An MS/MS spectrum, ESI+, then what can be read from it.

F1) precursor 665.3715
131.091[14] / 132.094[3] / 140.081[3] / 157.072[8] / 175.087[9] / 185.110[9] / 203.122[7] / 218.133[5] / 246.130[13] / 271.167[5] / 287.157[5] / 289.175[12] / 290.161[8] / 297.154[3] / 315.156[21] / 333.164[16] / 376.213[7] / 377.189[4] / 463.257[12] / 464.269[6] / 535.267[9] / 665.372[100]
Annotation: Formula only (level 4): C38H45FN8O2, [M+H]+. Eluted at 294 s.
Fragment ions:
  665.372: precursor
  290.161: C14H20N5O2+
  218.133: C14H17FN+
  203.122: C14H16F+
  185.110: C9H14FN2O+
  157.072: C5H9N4O2+

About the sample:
Source given for the study: Colostethus panamansis
Instrument: maXis
Sample metadata: extract: ethyl acetate; setting: dorsal skin; medium: R2A broth
Study: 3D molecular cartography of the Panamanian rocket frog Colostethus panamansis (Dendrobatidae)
